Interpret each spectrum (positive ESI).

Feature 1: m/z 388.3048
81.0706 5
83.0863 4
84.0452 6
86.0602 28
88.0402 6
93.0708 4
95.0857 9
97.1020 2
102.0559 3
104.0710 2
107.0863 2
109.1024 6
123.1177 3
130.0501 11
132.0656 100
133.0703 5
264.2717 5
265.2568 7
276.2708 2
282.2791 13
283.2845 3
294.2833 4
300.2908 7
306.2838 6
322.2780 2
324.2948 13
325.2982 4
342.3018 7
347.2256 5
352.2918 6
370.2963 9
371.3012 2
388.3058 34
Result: Ion C21H42NO5+, likely [M+H]+ of C21H41NO5; structure open. Retention 4.9 min.
Peaks:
  81.0706 C6H9+
  84.0452 C4H6NO+
  86.0602 C4H8NO+
  88.0402 C3H6NO2+
  93.0708 C7H9+
  95.0857 C7H11+
  130.0501 C5H8NO3+
  132.0656 C5H10NO3+
  282.2791 C18H36NO+
  300.2908 C18H38NO2+ (C3H4O3 lost)
  342.3018 C20H40NO3+ (CH2O2 lost)
  370.2963 C21H40NO4+ (H2O lost)
  388.3058 C21H42NO5+ precursor

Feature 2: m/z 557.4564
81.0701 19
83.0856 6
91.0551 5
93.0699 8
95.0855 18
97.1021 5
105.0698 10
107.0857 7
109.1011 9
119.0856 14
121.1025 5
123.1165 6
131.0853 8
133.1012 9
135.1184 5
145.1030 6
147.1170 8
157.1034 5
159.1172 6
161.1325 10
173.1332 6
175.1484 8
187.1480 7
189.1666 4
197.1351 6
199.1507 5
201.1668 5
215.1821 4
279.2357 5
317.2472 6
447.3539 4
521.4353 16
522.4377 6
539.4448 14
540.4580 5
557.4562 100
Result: Ion formula probably C36H61O4+. Retention 5.2 min.
Peaks:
  81.0701 C6H9+
  83.0856 C6H11+
  91.0551 C7H7+
  93.0699 C7H9+
  95.0855 C7H11+
  97.1021 C7H13+
  105.0698 C8H9+
  107.0857 C8H11+
  109.1011 C8H13+
  119.0856 C9H11+
  123.1165 C9H15+
  131.0853 C10H11+
  133.1012 C10H13+
  147.1170 C11H15+
  159.1172 C12H15+
  161.1325 C12H17+
  173.1332 C13H17+
  175.1484 C13H19+
  187.1480 C14H19+
  317.2472 C21H33O2+
  521.4353 C36H57O2+ (2 H2O lost)
  539.4448 C36H59O3+ (H2O lost)
  557.4562 C36H61O4+ precursor

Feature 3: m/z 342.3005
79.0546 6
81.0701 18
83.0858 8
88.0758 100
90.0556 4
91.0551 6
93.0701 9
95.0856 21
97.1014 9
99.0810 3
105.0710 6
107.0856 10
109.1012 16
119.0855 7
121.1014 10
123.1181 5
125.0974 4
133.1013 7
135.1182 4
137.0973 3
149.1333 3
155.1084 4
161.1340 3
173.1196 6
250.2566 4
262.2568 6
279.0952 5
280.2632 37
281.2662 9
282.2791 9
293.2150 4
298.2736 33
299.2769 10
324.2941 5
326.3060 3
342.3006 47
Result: Ion formula C20H40NO3+; adduct and structure open. Retention 5.0 min.
Peaks:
  79.0546 C6H7+
  81.0701 C6H9+
  83.0858 C6H11+
  88.0758 C4H10NO+
  91.0551 C7H7+
  93.0701 C7H9+
  95.0856 C7H11+
  97.1014 C7H13+
  107.0856 C8H11+
  109.1012 C8H13+
  119.0855 C9H11+
  121.1014 C9H13+
  133.1013 C10H13+
  280.2632 C18H34NO+ (C2H6O2 lost)
  282.2791 C18H36NO+ (C2H4O2 lost)
  298.2736 C18H36NO2+ (C2H4O lost)
  342.3006 C20H40NO3+ precursor

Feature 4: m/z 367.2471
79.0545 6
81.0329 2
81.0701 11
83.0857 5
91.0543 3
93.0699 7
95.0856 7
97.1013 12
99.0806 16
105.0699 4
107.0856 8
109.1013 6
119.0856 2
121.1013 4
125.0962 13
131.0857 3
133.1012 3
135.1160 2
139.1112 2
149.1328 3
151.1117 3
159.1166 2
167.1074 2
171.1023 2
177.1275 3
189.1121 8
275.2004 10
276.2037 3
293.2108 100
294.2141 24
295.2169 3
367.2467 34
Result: Ion formula C21H35O5+; adduct and structure open. Retention 4.9 min.
Peaks:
  79.0545 C6H7+
  81.0701 C6H9+
  83.0857 C6H11+
  93.0699 C7H9+
  95.0856 C7H11+
  97.1013 C7H13+
  99.0806 C6H11O+
  107.0856 C8H11+
  109.1013 C8H13+
  125.0962 C8H13O+
  189.1121 C9H17O4+
  275.2004 C18H27O2+ (C3H8O3 lost)
  293.2108 C18H29O3+ (C3H6O2 lost)
  367.2467 C21H35O5+ precursor

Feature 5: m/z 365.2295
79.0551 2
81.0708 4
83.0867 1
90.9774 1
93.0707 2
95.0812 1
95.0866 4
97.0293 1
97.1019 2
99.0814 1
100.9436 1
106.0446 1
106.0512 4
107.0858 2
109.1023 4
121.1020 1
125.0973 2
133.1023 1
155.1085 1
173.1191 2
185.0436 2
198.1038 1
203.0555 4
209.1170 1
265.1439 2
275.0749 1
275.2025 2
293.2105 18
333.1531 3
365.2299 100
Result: Ion C19H34NaO5+, likely [M+Na]+ of C19H34O5; structure open. Another ion of the same compound would help confirm this. Retention 4.8 min.
Peaks:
  79.0551 C6H7+
  81.0708 C6H9+
  93.0707 C7H9+
  97.0293 C5H5O2+
  97.1019 C7H13+
  99.0814 C6H11O+
  107.0858 C8H11+
  121.1020 C9H13+
  209.1170 C12H17O3+
  293.2105 C18H29O3+ (CH5NaO2 lost)
  365.2299 C19H34NaO5+ precursor

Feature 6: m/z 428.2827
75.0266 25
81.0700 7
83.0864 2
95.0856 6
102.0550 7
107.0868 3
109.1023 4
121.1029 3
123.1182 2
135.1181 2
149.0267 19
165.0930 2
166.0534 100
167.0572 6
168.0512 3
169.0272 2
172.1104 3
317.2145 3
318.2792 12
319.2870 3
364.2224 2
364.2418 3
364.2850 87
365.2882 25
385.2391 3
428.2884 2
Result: Ion C23H42NO4S+, likely [M+H]+ of C23H41NO4S; structure open. Likely class: Carboxylic acids and derivatives. Retention 5.3 min.
Peaks:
  75.0266 C3H7S+
  81.0700 C6H9+
  95.0856 C7H11+
  102.0550 C4H8NO2+
  149.0267 C5H9O3S+
  166.0534 C5H12NO3S+
  318.2792 C21H36NO+
  364.2850 C22H38NO3+ (CH4OS lost)

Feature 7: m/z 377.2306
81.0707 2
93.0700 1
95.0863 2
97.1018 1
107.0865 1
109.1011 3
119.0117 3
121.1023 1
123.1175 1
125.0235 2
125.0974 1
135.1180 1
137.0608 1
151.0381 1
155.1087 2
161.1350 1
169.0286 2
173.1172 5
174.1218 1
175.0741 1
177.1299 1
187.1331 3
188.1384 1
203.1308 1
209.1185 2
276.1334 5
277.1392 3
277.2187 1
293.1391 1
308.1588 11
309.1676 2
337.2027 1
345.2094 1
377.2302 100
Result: Ion C20H34NaO5+, likely [M+Na]+ of C20H34O5; structure open. Retention 5.1 min.
Structure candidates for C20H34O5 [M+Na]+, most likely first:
  21% alprostadil, CCCCCC(O)C=CC1C(O)CC(=O)C1CCCCCCC(=O)O
  79% none of these
Peaks:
  81.0707 C6H9+
  93.0700 C7H9+
  95.0863 C7H11+
  97.1018 C7H13+
  107.0865 C8H11+
  109.1011 C8H13+
  123.1175 C9H15+
  125.0235 C6H5O3+
  151.0381 C8H7O3+
  173.1172 C9H17O3+
  187.1331 C10H19O3+
  276.1334 C14H21NaO4+•
  309.1676 C15H26NaO5+ (C5H8 lost)
  377.2302 C20H34NaO5+ precursor

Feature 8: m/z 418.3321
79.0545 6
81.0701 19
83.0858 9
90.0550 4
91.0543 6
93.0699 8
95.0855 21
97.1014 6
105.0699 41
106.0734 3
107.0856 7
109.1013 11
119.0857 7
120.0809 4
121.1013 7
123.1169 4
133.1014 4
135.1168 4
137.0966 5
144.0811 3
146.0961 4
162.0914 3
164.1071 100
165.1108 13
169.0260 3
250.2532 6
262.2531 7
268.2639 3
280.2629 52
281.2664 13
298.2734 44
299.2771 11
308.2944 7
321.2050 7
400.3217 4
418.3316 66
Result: Ion formula C26H44NO3+; adduct and structure open. Retention 5.3 min.
Peaks:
  79.0545 C6H7+
  81.0701 C6H9+
  83.0858 C6H11+
  90.0550 C3H8NO2+
  91.0543 C7H7+
  93.0699 C7H9+
  95.0855 C7H11+
  97.1014 C7H13+
  105.0699 C8H9+
  107.0856 C8H11+
  109.1013 C8H13+
  119.0857 C9H11+
  120.0809 C8H10N+
  121.1013 C9H13+
  133.1014 C10H13+
  135.1168 C10H15+
  137.0966 C9H13O+
  164.1071 C10H14NO+
  250.2532 C17H32N+
  262.2531 C18H32N+
  280.2629 C18H34NO+
  298.2734 C18H36NO2+
  308.2944 C20H38NO+
  400.3217 C26H42NO2+ (H2O lost)
  418.3316 C26H44NO3+ precursor

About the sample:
Organism or sample type: Zea mays
Mass spectrometer: Q-Exactive
Study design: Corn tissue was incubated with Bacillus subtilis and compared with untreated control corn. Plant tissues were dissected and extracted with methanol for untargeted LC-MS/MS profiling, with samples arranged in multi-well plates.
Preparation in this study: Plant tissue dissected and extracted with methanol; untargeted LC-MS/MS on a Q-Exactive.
Treatment: untreated control
Material: corn plant tissue
Extract: methanol
Dataset: Corn-Bacillus Interaction V
Repository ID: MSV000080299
